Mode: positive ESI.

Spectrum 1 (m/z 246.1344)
above 10% of base peak:
58.0656 81.0701 [C6H9+] 95.0857 [C7H11+] 101.0598 [C5H9O2+] 109.0650 [C7H9O+] 123.0807 [C8H11O+] 124.0872 141.0912 [C8H13O2+] 169.0863 [C9H13O3+] 193.1226 205.1313 211.1331
below 10%:
59.0496 [C3H7O+] 60.0449 97.0647 [C6H9O+] 99.0442 [C5H7O2+] 111.0441 [C6H7O2+] 113.0602 [C6H9O2+] 121.1010 [C9H13+] 123.1170 [C9H15+] 147.1176 178.1205
Annotation: Composition C11H20NO5+; not identified further. RT 2.8 min.

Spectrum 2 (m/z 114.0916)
above 10% of base peak:
72.0812 [C4H10N+] 96.0809 [C6H10N+] 114.0916 [C6H12NO+ (precursor)]
below 10%:
55.0548 [C4H7+] 55.9350 57.0340 [C3H5O+] 58.0657 [C3H8N+] 59.0610 60.0449 [C2H6NO+] 68.0499 [C4H6N+] 69.0339 [C4H5O+] 69.0452 69.0703 [C5H9+] 70.0656 [C4H8N+] 71.0295 72.9375 73.0303 73.0401 74.0969 79.0545 [C6H7+] 80.0347 81.0578 86.0604 [C4H8NO+] 90.9478 97.0650 [C6H9O+] 98.0964
Annotation: Composition C6H12NO+; not identified further. RT 3.3 min.

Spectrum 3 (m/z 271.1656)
above 10% of base peak:
57.0704 [C4H9+] 72.0811 [C4H10N+] 95.0857 [C7H11+] 109.1014 [C8H13+] 121.1014 [C9H13+] 125.0598 [C7H9O2+] 134.0968 [C9H12N+] 148.1124 [C10H14N+] 149.0966 [C10H13O+] 153.1024 [C8H13N2O+] 166.1229 [C10H16NO+] 167.1070 [C10H15O2+] 176.1070 [C11H14NO+] 192.1387 [C12H18NO+] 194.1179 [C11H16NO2+] 195.1213 212.1284 [C11H18NO3+] 213.1319 225.1487
below 10%:
81.0701 [C6H9+] 85.0649 [C5H9O+] 93.0700 [C7H9+] 107.0856 [C8H11+] 111.0442 [C6H7O2+] 123.0804 [C8H11O+] 123.1170 [C9H15+] 126.0916 [C7H12NO+] 126.1281 [C8H16N+] 133.0648 [C9H9O+] 139.1118 [C9H15O+] 196.1337 [C11H18NO2+] 210.2219 228.1268 241.2280 254.1391 [C13H20NO4+] 255.1589
Annotation: C13H23N2O4+; most likely C13H19NO4 as [M+NH4]+. No structure assigned. RT 3.5 min.

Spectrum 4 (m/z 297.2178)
above 10% of base peak:
195.1494 [C11H19N2O+] 196.1529 279.2071 [C16H27N2O2+]
below 10%:
57.0705 178.1228 [C11H16NO+] 256.1912 [C14H26NO3+] 280.2104 297.2178 [C16H29N2O3+ (precursor)]
Annotation: Composition C16H29N2O3+; not identified further. RT 3.8 min.

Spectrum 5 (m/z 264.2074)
above 10% of base peak:
72.0812 [C4H10N+] 138.1280 [C9H16N+] 142.1229 [C8H16NO+] 237.1964 [C14H25N2O+]
below 10%:
55.0549 [C4H7+] 59.0497 [C3H7O+] 69.0702 73.0846 109.0649 111.1171 133.0649 [C9H9O+] 137.1076 [C8H13N2+] 139.1313 166.1232 [C10H16NO+] 238.2004 247.0793 264.2075 [C15H26N3O+ (precursor)]
Annotation: Composition C15H26N3O+; not identified further. RT 3.8 min.

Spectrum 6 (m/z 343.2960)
above 10% of base peak:
105.0337 [C7H5O+] 163.0756 [C10H11O2+] 240.2325 [C15H30NO+] 241.2360
Annotation: Composition C19H39N2O3+; not identified further. RT 4.0 min.

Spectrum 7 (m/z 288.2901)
above 10% of base peak:
57.0705 [C4H9+] 88.0759 [C4H10NO+] 106.0864 [C4H12NO2+] 288.2902 [C17H38NO2+ (precursor)]
below 10%:
55.0549 [C4H7+] 70.0655 [C4H8N+] 71.0859 [C5H11+] 85.1013 [C6H13+] 99.0443 109.1015 [C8H13+] 110.0174 112.0546 113.0600 115.0391 119.9261 120.9249 123.1170 [C9H15+] 127.0758 135.0968 137.0965 149.1323 [C11H17+] 154.0999 165.0906 169.0862 169.1222 171.1018 174.9721 175.9885 176.9874 179.1078 219.8981 228.7809 235.9423 237.9090 247.1308 255.9199
Annotation: Composition C17H38NO2+; not identified further. RT 4.1 min.
Structure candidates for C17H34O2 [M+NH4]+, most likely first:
  Methyl hexadecanoate, CCCCCCCCCCCCCCCC(=O)OC (0.26)
  FA 17:0, CCCCCCCCCCCCCCCCC(=O)O (0.08)
  other (0.66)

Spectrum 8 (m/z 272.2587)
above 10% of base peak:
69.0340 [C4H5O+] 69.0703 [C5H9+] 71.0496 [C4H7O+] 81.0701 [C6H9+] 83.0856 [C6H11+] 84.9598 95.0857 [C7H11+] 100.0757 [C5H10NO+] 109.1013 [C8H13+] 115.0392 121.1013 [C9H13+] 123.0805 [C8H11O+] 123.1168 [C9H15+] 135.1168 [C10H15+] 171.1017 192.1382 194.9113 204.9279 219.1741 221.9312 237.1854 249.9258 254.2118 254.2482 [C16H32NO+] 255.2518 272.2586 [C16H34NO2+ (precursor)]
below 10%:
57.0705 [C4H9+] 71.0859 [C5H11+] 97.0648 [C6H9O+] 97.1013 [C7H13+] 149.1319 [C11H17+] 191.1800 [C14H23+] 195.1373 230.8920 248.8784 255.2163
Annotation: Composition C16H34NO2+; not identified further. RT 4.2 min.

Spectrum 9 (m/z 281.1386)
above 10% of base peak:
69.0339 [C4H5O+] 83.0494 [C5H7O+] 107.0856 [C8H11+] 133.0650 [C9H9O+] 135.0807 [C9H11O+] 225.1025 241.8844 257.8768
below 10%:
57.0340 [C3H5O+] 57.0704 [C4H9+] 81.0702 [C6H9+] 85.0288 [C4H5O2+] 90.9768 95.0857 [C7H11+] 101.0599 [C5H9O2+] 105.0336 [C7H5O+] 109.1014 [C8H13+] 111.0442 [C6H7O2+] 113.0599 [C6H9O2+] 119.0857 [C9H11+] 123.1170 [C9H15+] 129.0547 [C6H9O3+] 134.0682 135.1171 [C10H15+] 136.0845 145.1014 [C11H13+] 147.0653 [C6H11O4+] 168.1749 211.1807 224.1296 231.9001 235.8819 239.1180 254.1759 254.8979 277.7681
Annotation: Composition C15H21O5+; not identified further. RT 4.4 min.

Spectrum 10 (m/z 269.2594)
above 10% of base peak:
57.0704 [C4H9+] 61.0401 69.0703 [C5H9+] 73.0400 [C2H5N2O+] 83.0858 [C6H11+] 97.1015 [C7H13+] 109.1014 [C8H13+] 111.1170 [C8H15+] 158.1906 [C10H24N+] 226.2532 [C15H32N+] 269.2592 [C16H33N2O+ (precursor)]
below 10%:
55.0548 [C4H7+] 58.0657 [C3H8N+] 70.0736 71.0860 [C5H11+] 72.0447 [C3H6NO+] 79.0066 81.0702 [C6H9+] 95.0858 [C7H11+] 107.0857 [C8H11+] 119.0857 [C9H11+] 121.1012 [C9H13+] 123.0808 [C8H11O+] 123.1169 [C9H15+] 125.1329 [C9H17+] 133.0553 135.1170 [C10H15+] 137.0963 [C9H13O+] 145.8786 153.0916 157.0264 163.0759 251.2012
Annotation: Composition C16H33N2O+; not identified further. RT 4.5 min.

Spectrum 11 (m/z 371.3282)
above 10% of base peak:
85.0287 [C4H5O2+] 268.2639 [C17H34NO+] 269.2676
below 10%:
60.0813 [C3H10N+] 81.0703 95.0856 109.1014 183.0655 280.8138 332.1077 350.1176
Annotation: Composition C21H43N2O3+; not identified further. RT 4.5 min.

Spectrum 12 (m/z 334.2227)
above 10% of base peak:
57.0704 [C4H9+] 71.0859 [C5H11+] 83.0494 [C5H7O+] 99.0442 [C5H7O2+] 127.0392 [C6H7O3+] 149.0600 [C9H9O2+] 150.0633 239.1643 [C14H23O3+]
below 10%:
91.0543 105.0336 117.0548 [C5H9O3+] 128.0425 145.0497 [C6H9O4+] 159.0654 [C7H11O4+] 230.8751 240.1677 270.8690
Annotation: C16H32NO6+; most likely C16H28O6 as [M+NH4]+. No structure assigned. RT 4.7 min.

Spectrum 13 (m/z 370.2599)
above 10% of base peak:
60.0813 [C3H10N+] 85.0287 [C4H5O2+] 209.1176 [C12H17O3+] 237.1125 269.1392 [C14H21O5+] 280.8139 325.2012 [C18H29O5+]
below 10%:
57.0704 [C4H9+] 71.0861 [C5H11+] 76.0073 78.8839 90.0914 [C4H12NO+] 95.0856 [C7H11+] 99.1083 119.0858 [C9H11+] 121.1015 [C9H13+] 123.0807 [C8H11O+] 123.1169 [C9H15+] 151.0757 [C9H11O2+] 157.1018 179.0709 [C10H11O3+] 183.0653 [C9H11O4+] 207.0656 225.0762 238.1162 240.1233 [C12H18NO4+] 264.2066 282.2794 [C18H36NO+] 293.1761 [C17H25O4+] 300.9890 313.2393 330.1105
Annotation: CAR 13:2;O, C20H35NO5, [M+H]+; acylcarnitine by its class-specific fragments. RT 4.8 min.

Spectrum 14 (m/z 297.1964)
above 10% of base peak:
57.0704 [C4H9+] 95.0856 [C7H11+] 109.1013 [C8H13+] 148.0759 [C9H10NO+] 176.1072 [C11H14NO+] 182.1177 297.1966 [C19H25N2O+ (precursor)]
below 10%:
69.0703 [C5H9+] 71.0860 [C5H11+] 81.0701 [C6H9+] 83.0857 [C6H11+] 85.0649 [C5H9O+] 97.1012 [C7H13+] 105.0698 [C8H9+] 107.0492 [C7H7O+] 107.0859 [C8H11+] 121.1013 [C9H13+] 123.1169 [C9H15+] 125.0962 [C8H13O+] 133.0648 [C9H9O+] 136.1122 [C9H14N+] 137.0963 [C9H13O+] 149.0599 149.1326 [C11H17+] 155.1070 167.0708 184.8887 234.9236 239.2372 253.1336 [C16H17N2O+] 254.1367 256.1902 256.2635 268.1572 [C17H20N2O+•] 279.2322 281.0521
Annotation: C19H25N2O+; most likely C19H24N2O as [M+H]+. No structure assigned. RT 4.8 min.
Structure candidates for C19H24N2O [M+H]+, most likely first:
  [4-(diethylamino)phenyl]-[4-(ethylamino)phenyl]methanone, CCNc1ccc(C(=O)c2ccc(N(CC)CC)cc2)cc1 (0.35)
  [4-(diethylamino)phenyl]-[4-(dimethylamino)phenyl]methanone, CCN(CC)c1ccc(C(=O)c2ccc(N(C)C)cc2)cc1 (0.04)
  other (0.61)

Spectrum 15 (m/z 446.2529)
above 10% of base peak:
107.0855 [C8H11+] 119.0857 [C9H11+] 120.0890 133.0650 [C9H9O+] 133.1014 [C10H13+] 135.0806 [C9H11O+] 197.0810 [C10H13O4+] 281.1386 [C15H21O5+]
below 10%:
57.0704 69.0339 [C4H5O+] 77.0209 85.0285 87.0442 [C4H7O2+] 95.0494 99.0442 [C5H7O2+] 105.0701 113.0599 [C6H9O2+] 119.0529 123.1166 129.0546 [C6H9O3+] 131.0708 [C6H11O3+] 134.0680 136.0841 141.8738 149.0962 [C10H13O+] 151.0755 [C9H11O2+] 162.9468 179.0701 [C10H11O3+] 193.9097 231.1019 [C14H15O3+] 239.0923 [C12H15O5+] 249.1125 [C14H17O4+] 263.1286 [C15H19O4+]
Annotation: C25H36NO6+; most likely C25H32O6 as [M+NH4]+. No structure assigned. RT 4.8 min.
Structure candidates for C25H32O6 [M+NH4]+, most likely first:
  Cc1ccc(C2OC3COC(c4ccc(C(C)C)cc4)OC3C(C(O)CO)O2)cc1C (0.18)
  Cc1ccc(C2OCC3OC(c4ccc(C(C)C)cc4)OC(C(O)CO)C3O2)cc1C (0.10)
  Cc1ccc(C2OC(C(O)CO)C3OC(c4ccc(C)c(C)c4)OC(C)C3O2)cc1C (0.05)
  other (0.67)

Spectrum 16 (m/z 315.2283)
above 10% of base peak:
136.1123 [C9H14N+] 137.0963 [C9H13O+] 149.0599 [C9H9O2+] 155.1068 [C9H15O2+] 164.1072 [C10H14NO+] 182.1178 [C10H16NO2+] 200.1282 [C10H18NO3+] 256.1910 [C14H26NO3+]
below 10%:
57.0704 95.0856 [C7H11+] 105.0336 109.1014 [C8H13+] 119.0857 121.1014 [C9H13+] 183.1211 211.1695 [C13H23O2+] 238.1803 [C14H24NO2+] 257.1942
Annotation: Composition C16H31N2O4+; not identified further. RT 4.9 min.

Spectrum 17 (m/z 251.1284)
above 10% of base peak:
133.0650 [C9H9O+] 134.0683
below 10%:
57.0704 [C4H9+] 95.0856 [C7H11+] 109.1013 123.0807 194.1256 204.9288 210.2215 227.9447
Annotation: C14H19O4+; most likely C14H18O4 as [M+H]+. No structure assigned. RT 5.0 min.

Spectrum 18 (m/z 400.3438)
above 10% of base peak:
85.0286 [C4H5O2+] 133.0650 [C9H9O+] 208.1334 [C12H18NO2+] 209.1172 [C12H17O3+] 400.3425 [C23H46NO4+ (precursor)]
below 10%:
57.0704 [C4H9+] 60.0813 [C3H10N+] 71.0859 83.0493 86.0319 95.0855 119.0857 [C9H11+] 150.0552 162.1280 164.1435 190.1230 [C12H16NO+] 226.1445 251.1278 283.2629 [C18H35O2+]
Annotation: acylcarnitine; CAR 16:0; C23H45NO4; [M+H]+. The spectrum gives chain length, not branching or attachment site. RT 5.1 min.

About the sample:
Sample origin: Mus musculus
Acquired on: Q Exactive
Method: C18 positive mode DDA Q Exactive
Project: Maternal Infant Mouse Antibiotics
Tags: antibiotics, milk
